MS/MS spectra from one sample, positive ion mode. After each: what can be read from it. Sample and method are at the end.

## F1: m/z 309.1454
70.0655 / 12 (C4H8N+), 72.0812 / 8 (C4H10N+), 84.0446 / 15 (C4H6NO+), 84.0810 / 13 (C5H10N+), 86.0967 / 7 (C5H12N+), 96.0809 / 8 (C6H10N+), 121.0650 / 100 (C8H9O+ loss of C7H12N2O4), 122.0684 / 8, 126.0552 / 7 (C6H8NO2+ loss of C9H13NO3), 130.0501 / 54 (C5H8NO3+ loss of C10H13NO2), 133.0763 / 7 (C8H9N2+ loss of C7H12O5), 138.0916 / 32 (C8H12NO+ loss of C7H9NO4), 139.1232 / 11 (C8H15N2+ loss of C7H6O5), 146.0604 / 20 (C9H8NO+ loss of C6H13NO4), 157.0763 / 58 (C10H9N2+ loss of C5H12O5), 158.0605 / 8 (C10H8NO+ loss of C5H13NO4), 158.0796 / 14, 162.0552 / 12 (C9H8NO2+ loss of C6H13NO3), 172.0607 / 6 (C7H10NO4+ loss of C8H11NO), 175.0868 / 24 (C10H11N2O+ loss of C5H10O4), 175.1234 / 20 (C11H15N2+ loss of C4H6O5), 177.1387 / 7 (C11H17N2+ loss of C4H4O5), 203.0815 / 20 (C11H11N2O2+ loss of C4H10O3), 204.1022 / 48 (C12H14NO2+ loss of C3H7NO3), 205.1053 / 6, 213.1238 / 8 (C10H17N2O3+ loss of C5H4O2), 221.0449 / 15 (C11H9O5+ loss of C4H12N2), 221.0925 / 14 (C11H13N2O3+ loss of C4H8O2), 221.1290 / 16 (C12H17N2O2+ loss of C3H4O3), 245.0925 / 14 (C13H13N2O3+ loss of C2H8O2), 249.1235 / 19 (C13H17N2O3+ loss of C2H4O2), 250.1076 / 7 (C13H16NO4+ loss of C2H5NO), 263.1032 / 19 (C13H15N2O4+ loss of C2H6O), 263.1391 / 8 (C14H19N2O3+ loss of CH2O2), 292.1661 / 56, 309.1475 / 8 (C15H21N2O5+ (precursor))
ID: C15H21N2O5+; most likely C15H20N2O5 as [M+H]+. No structure assigned. Confidence 0.98. It comes off at 123 s.
Candidates for C15H20N2O5 [M+H]+, with the chance of each: CC(=O)NC(CCC(=O)O)C(=O)NCCc1ccc(O)cc1 25%; CC(=O)NC(CCC(=O)NCCc1ccc(O)cc1)C(=O)O (in silico) 14%; not listed 61%

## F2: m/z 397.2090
70.0655 / 63 (C4H8N+), 71.0689 / 2, 72.0811 / 2, 116.0708 / 20 (C5H10NO2+), 127.0390 / 3, 141.1025 / 4, 169.0972 / 4, 174.2097 / 2, 213.1236 / 100 (C10H17N2O3+ loss of C8H12N2O3), 214.1270 / 8, 229.2613 / 2, 235.1352 / 3, 252.0725 / 2, 309.3767 / 2, 321.8642 / 2
ID: C18H29N4O6+; most likely C18H28N4O6 as [M+H]+. No structure assigned. Likely class: Polypeptides. Confidence 0.99. It comes off at 92 s.
Candidates for C18H28N4O6 [M+H]+, with the chance of each: CC(=O)NC(C)C(=O)NC(C)C(=O)N1CCCC1C(=O)N1CCCC1C(=O)O (in silico) 13%; not listed 87%

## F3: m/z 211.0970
70.0656 / 2, 81.0338 / 7 (C5H5O+ loss of C6H10O3), 86.0968 / 3, 91.0544 / 2, 96.0446 / 5, 105.0337 / 63 (C7H5O+ loss of C4H10O3), 106.0370 / 4, 107.0858 / 2, 109.0650 / 3, 137.0598 / 3, 149.0601 / 100 (C9H9O2+ loss of C2H6O2), 150.0632 / 11, 155.0706 / 2, 167.0707 / 8 (C9H11O3+ loss of C2H4O), 192.1023 / 3
ID: C11H15O4+; most likely C11H14O4 as [M+H]+. No structure assigned. Likely class: Benzene and substituted derivatives. Confidence 0.97. It comes off at 77 s.
Candidates for C11H14O4 [M+H]+, with the chance of each: 2-(2-Hydroxyethoxy)ethyl benzoate, O=C(OCCOCCO)c1ccccc1 56%; not listed 44%

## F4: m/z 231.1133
56.0501 / 2 (C3H6N+ loss of C10H9NO2), 72.0812 / 4, 74.0240 / 5 (C2H4NO2+ loss of C11H11N), 76.0397 / 3, 83.0858 / 5, 86.0967 / 5, 95.0857 / 6, 102.0551 / 3 (C4H8NO2+ loss of C9H7N), 111.0808 / 3, 118.0865 / 2, 130.0654 / 17 (C9H8N+ loss of C4H7NO2), 140.0706 / 3, 144.0811 / 17 (C10H10N+ loss of C3H5NO2), 146.0603 / 10 (C9H8NO+ loss of C4H7NO), 154.0652 / 5 (C11H8N+ loss of C2H7NO2), 157.0859 / 3, 158.0967 / 100 (C11H12N+ loss of C2H3NO2), 159.1000 / 13, 168.0810 / 17 (C12H10N+ loss of CH5NO2), 168.1021 / 9, 169.0845 / 2, 170.0966 / 2 (C12H12N+ loss of CH3NO2), 175.0967 / 6, 186.1127 / 6, 188.0708 / 30 (C11H10NO2+ loss of C2H5N), 189.0744 / 3, 196.0759 / 2 (C13H10NO+ loss of H2O + NH3), 214.0865 / 43 (C13H12NO2+ loss of NH3), 214.1075 / 4, 215.0904 / 8, 231.1132 / 34 (C13H15N2O2+ (precursor))
ID: Level 3: C13H14N2O2 | [M+H]+ | Tetrahydroharman-3-carboxylic acid or isomer | CC1NC(C(=O)O)Cc2c1[nH]c1ccccc21. (Alkaloids and derivatives / Harmala alkaloids). It comes off at 121 s.

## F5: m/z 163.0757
84.9599 / 6, 105.0337 / 100 (C7H5O+ loss of C3H6O), 106.0369 / 8, 116.0709 / 4, 145.0651 / 2, 145.0844 / 15, 163.0756 / 29 (C10H11O2+ (precursor))
ID: The ion is C10H11O2+. Possibly formed in the source. Confidence 1.00. It comes off at 82 s.

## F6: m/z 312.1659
57.0341 / 2, 61.0289 / 5 (C2H5O2+), 69.0339 / 10 (C4H5O+), 69.0703 / 13 (C5H9+), 70.0655 / 3, 71.0495 / 2, 73.0288 / 3, 81.0338 / 4, 85.0287 / 100 (C4H5O2+), 86.0320 / 3, 87.0443 / 2, 87.0807 / 23 (C5H11O+), 91.0392 / 8 (C3H7O3+), 97.0286 / 26 (C5H5O2+), 99.0443 / 6 (C5H7O2+), 105.0912 / 3, 109.0287 / 7 (C6H5O2+), 127.0392 / 37 (C6H7O3+ loss of C6H19NO5), 128.0425 / 3, 133.0863 / 4, 145.0498 / 49 (C6H9O4+ loss of C6H17NO4), 146.0532 / 4, 163.0604 / 6 (C6H11O5+ loss of C6H15NO3)
ID: C12H26NO8+; most likely C12H22O8 as [M+NH4]+. No structure assigned. Confidence 0.98. It comes off at 99 s.

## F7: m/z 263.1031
70.0655 / 4 (C4H8N+ loss of C9H7NO4), 116.0708 / 34 (C5H10NO2+ loss of C8H5NO2), 120.0810 / 29 (C8H10N+ loss of C5H5NO4), 121.0843 / 2, 130.0653 / 11 (C9H8N+ loss of C4H7NO4), 157.0763 / 100 (C10H9N2+ loss of C3H6O4), 158.0603 / 13 (C10H8NO+ loss of C3H7NO3), 158.0795 / 11, 164.0742 / 2, 175.0868 / 48 (C10H11N2O+ loss of C3H4O3), 176.0901 / 5, 199.0868 / 3, 203.0816 / 23 (C11H11N2O2+ loss of C2H4O2), 204.0852 / 3, 217.0974 / 6 (C12H13N2O2+ loss of CH2O2), 221.0924 / 24 (C11H13N2O3+ loss of C2H2O), 222.0963 / 3, 245.0924 / 10 (C13H13N2O3+ loss of H2O), 263.1029 / 4 (C13H15N2O4+ (precursor))
ID: The ion is C13H15N2O4+. Likely class: Indoles and derivatives. Confidence 1.00. It comes off at 123 s.

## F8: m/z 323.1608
70.0656 / 6 (C4H8N+), 72.0812 / 3, 116.0707 / 4 (C5H10NO2+), 144.0811 / 100 (C10H10N+ loss of C6H13NO5), 145.0843 / 10, 151.0392 / 4, 156.0813 / 6 (C11H10N+ loss of C5H13NO5), 162.0553 / 2, 174.0764 / 9 (C7H12NO4+ loss of C9H11NO), 177.0548 / 11 (C10H9O3+ loss of C6H14N2O2), 181.0974 / 3, 185.1076 / 28 (C12H13N2+ loss of C4H10O5), 186.0919 / 2, 186.1110 / 2, 209.0923 / 2, 234.1129 / 4 (C13H16NO3+ loss of C3H7NO2), 258.1130 / 5 (C15H16NO3+ loss of CH7NO2), 276.1234 / 15 (C15H18NO4+ loss of CH5NO), 277.1263 / 2, 287.1400 / 3, 288.1234 / 13 (C16H18NO4+ loss of H2O + NH3), 289.1269 / 3, 305.1500 / 21 (C16H21N2O4+ loss of H2O), 306.1535 / 3, 323.1608 / 11 (C16H23N2O5+ (precursor))
ID: C16H23N2O5+; most likely C16H22N2O5 as [M+H]+. No structure assigned. Confidence 0.93. It comes off at 87 s.

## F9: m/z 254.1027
76.0397 / 16 (C2H6NO2+ loss of C10H10O3), 137.0600 / 100 (C8H9O2+ loss of C4H7NO3), 138.0633 / 9, 179.0705 / 25 (C10H11O3+ loss of C2H5NO2), 180.0736 / 3, 208.0972 / 3, 236.0923 / 2
ID: C12H16NO5+; most likely C12H15NO5 as [M+H]+. No structure assigned. Likely class: Carboxylic acids and derivatives. Confidence 0.97. It comes off at 116 s.
Candidates for C12H15NO5 [M+H]+, with the chance of each: 2-[3-(4-hydroxy-3-methoxyphenyl)propanoylamino]acetic acid, COc1cc(CCC(=O)NCC(=O)O)ccc1O (in silico) 15%; not listed 85%

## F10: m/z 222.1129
58.0657 / 52 (C3H8N+ loss of C9H8O3), 59.0735 / 6, 60.0813 / 4 (C3H10N+ loss of C9H6O3), 76.0397 / 45 (C2H6NO2+ loss of C10H10O), 79.0546 / 6 (C6H7+ loss of C6H9NO3), 87.0442 / 4, 91.0544 / 19 (C7H7+ loss of C5H9NO3), 91.8914 / 4, 93.0701 / 15 (C7H9+ loss of C5H7NO3), 101.0599 / 9 (C5H9O2+ loss of C7H7NO), 105.0337 / 4, 107.0493 / 98 (C7H7O+ loss of C5H9NO2), 113.9639 / 3, 119.0494 / 53 (C8H7O+ loss of C4H9NO2), 120.0527 / 5, 121.0649 / 14 (C8H9O+ loss of C4H7NO2), 135.0442 / 15 (C8H7O2+ loss of C4H9NO), 137.9646 / 5, 141.9589 / 5, 149.0233 / 10 (C8H5O3+ loss of C4H11N), 149.0599 / 3, 155.9750 / 7, 156.9831 / 3, 159.9460 / 5, 162.0554 / 3, 163.0394 / 8 (C9H7O3+ loss of C3H9N), 163.0758 / 3, 165.0549 / 19 (C9H9O3+ loss of C3H7N), 165.0650 / 16, 174.9933 / 4, 177.9564 / 10, 178.1230 / 46 (C11H16NO+ loss of CO2), 179.0827 / 2, 179.1261 / 8, 200.9727 / 7, 222.1129 / 100 (C12H16NO3+ (precursor))
ID: The ion is C12H16NO3+. Confidence 0.99. It comes off at 86 s.

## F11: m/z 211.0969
105.0337 / 55 (C7H5O+ loss of C4H10O3), 106.0370 / 5, 107.0857 / 3, 109.0649 / 2, 119.0856 / 3, 149.0600 / 100 (C9H9O2+ loss of C2H6O2), 150.0634 / 10, 151.0394 / 2, 167.0705 / 3
ID: C11H15O4+; most likely C11H14O4 as [M+H]+. No structure assigned. Likely class: Benzene and substituted derivatives. Confidence 0.99. It comes off at 89 s.
Candidates for C11H14O4 [M+H]+, with the chance of each: 2-(2-Hydroxyethoxy)ethyl benzoate, O=C(OCCOCCO)c1ccccc1 57%; not listed 43%

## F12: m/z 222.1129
58.0657 / 51 (C3H8N+ loss of C9H8O3), 59.0734 / 5, 60.0813 / 3 (C3H10N+ loss of C9H6O3), 79.0545 / 7 (C6H7+ loss of C6H9NO3), 83.0492 / 3 (C5H7O+ loss of C7H9NO2), 87.0443 / 3 (C4H7O2+ loss of C8H9NO), 91.0543 / 17 (C7H7+ loss of C5H9NO3), 93.0701 / 30 (C7H9+ loss of C5H7NO3), 94.0653 / 3 (C6H8N+ loss of C6H8O3), 95.0494 / 5 (C6H7O+ loss of C6H9NO2), 101.0600 / 10 (C5H9O2+ loss of C7H7NO), 105.0338 / 3 (C7H5O+ loss of C5H11NO2), 113.9638 / 3, 119.0494 / 58 (C8H7O+ loss of C4H9NO2), 119.0858 / 3 (C9H11+ loss of C3H5NO3), 120.0526 / 3, 121.0650 / 27 (C8H9O+ loss of C4H7NO2), 127.0754 / 3 (C7H11O2+ loss of C5H5NO), 135.0443 / 18 (C8H7O2+ loss of C4H9NO), 136.0760 / 9 (C8H10NO+ loss of C4H6O2), 137.9645 / 5, 141.9589 / 6, 146.0601 / 4 (C9H8NO+ loss of C3H8O2), 147.0444 / 7 (C9H7O2+ loss of C3H9NO), 149.0235 / 5 (C8H5O3+ loss of C4H11N), 155.9749 / 9, 159.1169 / 4, 162.0553 / 4 (C9H8NO2+ loss of C3H8O), 163.0392 / 12 (C9H7O3+ loss of C3H9N), 165.0550 / 29 (C9H9O3+ loss of C3H7N), 177.0549 / 4 (C10H9O3+ loss of C2H7N), 177.9568 / 6, 178.1229 / 45 (C11H16NO+ loss of CO2), 179.1264 / 6, 200.9728 / 5, 222.1128 / 100 (C12H16NO3+ (precursor))
ID: The ion is C12H16NO3+. Confidence 1.00. It comes off at 97 s.

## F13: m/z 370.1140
69.0340 / 3, 70.0655 / 4, 81.0338 / 2, 85.0286 / 15 (C4H5O2+), 86.0966 / 2, 91.8917 / 2, 97.0286 / 4 (C5H5O2+), 116.0710 / 9 (C5H10NO2+), 127.0392 / 6 (C6H7O3+), 145.0502 / 3, 146.0605 / 3, 162.0553 / 100 (C9H8NO2+), 163.0586 / 10, 190.0502 / 35 (C10H8NO3+ loss of C6H12O6), 191.0538 / 3, 197.0919 / 3, 204.0658 / 3, 208.0607 / 42 (C10H10NO4+ loss of C6H10O5), 209.0639 / 6, 258.1455 / 2, 342.9058 / 2
ID: C16H20NO9+; most likely C16H19NO9 as [M+H]+. No structure assigned. Confidence 0.99. It comes off at 99 s.
Candidates for C16H19NO9 [M+H]+, with the chance of each: 7-hydroxy-2-oxindole-3-acetic acid beta-glucoside, O=C(O)CC1C(=O)Nc2c(OC3OC(CO)C(O)C(O)C3O)cccc21 15%; not listed 85%

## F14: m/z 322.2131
72.0811 / 1 (C4H10N+), 84.0810 / 1 (C5H10N+), 86.0966 / 1 (C5H12N+), 113.0598 / 1 (C6H9O2+), 121.0649 / 1 (C8H9O+), 128.1071 / 1 (C7H14NO+ loss of C10H14N2O2), 129.1385 / 1 (C7H17N2+ loss of C10H11NO3), 144.0810 / 8 (C10H10N+ loss of C7H18N2O3), 145.0286 / 1 (C9H5O2+ loss of C8H23N3O), 145.0843 / 1, 146.1654 / 1 (C7H20N3+ loss of C10H8O3), 151.1232 / 10 (C9H15N2+ loss of C8H13NO3), 152.1265 / 1, 173.1076 / 2 (C11H13N2+ loss of C6H15NO3), 174.0766 / 1, 177.0549 / 7 (C10H9O3+ loss of C7H19N3), 178.0583 / 1, 185.1075 / 1, 234.1131 / 1 (C13H16NO3+ loss of C4H12N2), 234.1968 / 2 (C14H24N3+ loss of C3H4O3), 235.1809 / 5 (C14H23N2O+ loss of C3H5NO2), 236.1842 / 1, 236.2123 / 1 (C14H26N3+ loss of C3H2O3), 248.1284 / 1 (C14H18NO3+ loss of C3H10N2), 260.2126 / 1 (C16H26N3+ loss of CH2O3), 264.1236 / 1, 276.1235 / 1, 276.2076 / 2 (C16H26N3O+ loss of CH2O2), 278.2231 / 11 (C16H28N3O+ loss of CO2), 279.2268 / 2, 280.2024 / 7 (C15H26N3O2+ loss of C2H2O), 281.2061 / 1, 304.2023 / 1 (C17H26N3O2+ loss of H2O), 305.1500 / 1, 305.1868 / 1 (C17H25N2O3+ loss of NH3), 322.2130 / 100 (C17H28N3O3+ (precursor))
ID: Ion formula probably C17H28N3O3+. Confidence 0.77. It comes off at 107 s.
Candidates for C17H27N3O3 [M+H]+, with the chance of each: CC(=O)NC(CCCCNCCCCc1cccnc1)C(=O)O (in silico) 16%; not listed 84%

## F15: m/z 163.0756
57.0704 / 2, 80.0497 / 7, 84.9600 / 4, 103.0545 / 3, 105.0337 / 100 (C7H5O+ loss of C3H6O), 106.0371 / 5, 116.0707 / 9, 118.0865 / 2, 120.0810 / 4, 123.0443 / 3, 131.0493 / 7 (C9H7O+ loss of CH4O), 135.0443 / 4 (C8H7O2+ loss of C2H4), 136.0395 / 4, 145.0286 / 3, 145.0649 / 2, 163.0756 / 25 (C10H11O2+ (precursor))
ID: The ion is C10H11O2+. Confidence 1.00. It comes off at 118 s.
Candidates, with the chance of each: CC(C)C(=O)c1ccc(O)c(O)c1 as [M+H-H2O]+ 21%; Allyl benzoate, C=CCOC(=O)c1ccccc1 as [M+H]+ 10%; Benzoylacetone, CC(=O)CC(=O)c1ccccc1 as [M+H]+ 5%; not listed 64%

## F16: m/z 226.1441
69.0704 / 3, 81.0702 / 8 (C6H9+ loss of C6H11NO3), 83.0493 / 4, 85.0649 / 4, 86.0966 / 34 (C5H12N+ loss of C7H8O3), 87.0443 / 4, 91.0542 / 3, 93.0700 / 5 (C7H9+ loss of C5H11NO3), 95.0492 / 3, 95.0857 / 3, 97.0650 / 4 (C6H9O+ loss of C6H11NO2), 105.0701 / 6 (C8H9+ loss of C4H11NO3), 107.0857 / 7 (C8H11+ loss of C4H9NO3), 109.0649 / 7 (C7H9O+ loss of C5H11NO2), 109.1013 / 4, 114.0551 / 4 (C5H8NO2+ loss of C7H12O), 119.0858 / 3, 121.1016 / 4, 123.0805 / 3, 123.1170 / 5 (C9H15+ loss of C3H5NO3), 125.0236 / 5 (C6H5O3+ loss of C6H15N), 125.0598 / 3, 125.0963 / 3, 135.0805 / 5 (C9H11O+ loss of C3H9NO2), 145.1013 / 4 (C11H13+ loss of CH7NO3), 149.0598 / 9 (C9H9O2+ loss of C3H11NO), 149.0961 / 8 (C10H13O+ loss of C2H7NO2), 151.0756 / 3, 163.1119 / 5 (C11H15O+ loss of CH5NO2), 167.0707 / 5 (C9H11O3+ loss of C3H9N), 181.0861 / 100 (C10H13O3+ loss of C2H7N), 182.0894 / 8, 191.1069 / 5 (C12H15O2+ loss of H2O + NH3), 209.1174 / 4 (C12H17O3+ loss of NH3), 211.1331 / 3, 226.1443 / 9 (C12H20NO3+ (precursor))
ID: The ion is C12H20NO3+. Confidence 0.99. It comes off at 130 s.

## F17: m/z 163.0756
55.0548 / 2, 84.9599 / 3, 89.0387 / 3, 103.0544 / 16 (C8H7+ loss of C2H4O2), 105.0337 / 100 (C7H5O+ loss of C3H6O), 106.0369 / 9, 116.0708 / 10, 117.0337 / 7 (C8H5O+ loss of C2H6O), 122.0270 / 4, 126.1281 / 2, 131.0494 / 43 (C9H7O+ loss of CH4O), 132.0527 / 3, 135.0442 / 15 (C8H7O2+ loss of C2H4), 145.0285 / 11, 163.0756 / 31 (C10H11O2+ (precursor))
ID: The ion is C10H11O2+. Possibly formed in the source. Confidence 1.00. It comes off at 133 s.

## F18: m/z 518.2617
70.0655 / 63 (C4H8N+), 71.0495 / 3, 71.0689 / 2, 85.0286 / 7 (C4H5O2+), 86.0966 / 2, 98.0602 / 17 (C5H8NO+), 116.0708 / 20 (C5H10NO2+), 126.0552 / 20 (C6H8NO2+), 167.1182 / 7 (C9H15N2O+), 177.0548 / 6 (C10H9O3+), 181.0974 / 30 (C9H13N2O2+), 195.1131 / 16 (C10H15N2O2+), 209.0923 / 31 (C10H13N2O3+), 210.0959 / 3, 213.1236 / 92 (C10H17N2O3+), 214.1271 / 11, 278.1501 / 2, 306.1451 / 4, 310.1765 / 100 (C15H24N3O4+), 311.1799 / 15
ID: C25H36N5O7+; most likely C25H35N5O7 as [M+H]+. No structure assigned. Confidence 0.99. It comes off at 123 s.

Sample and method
Organism: Mus musculus
MS platform: Q Exactive
Sample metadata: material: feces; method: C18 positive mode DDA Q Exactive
Data set: Maternal Infant Mouse Antibiotics
Accession: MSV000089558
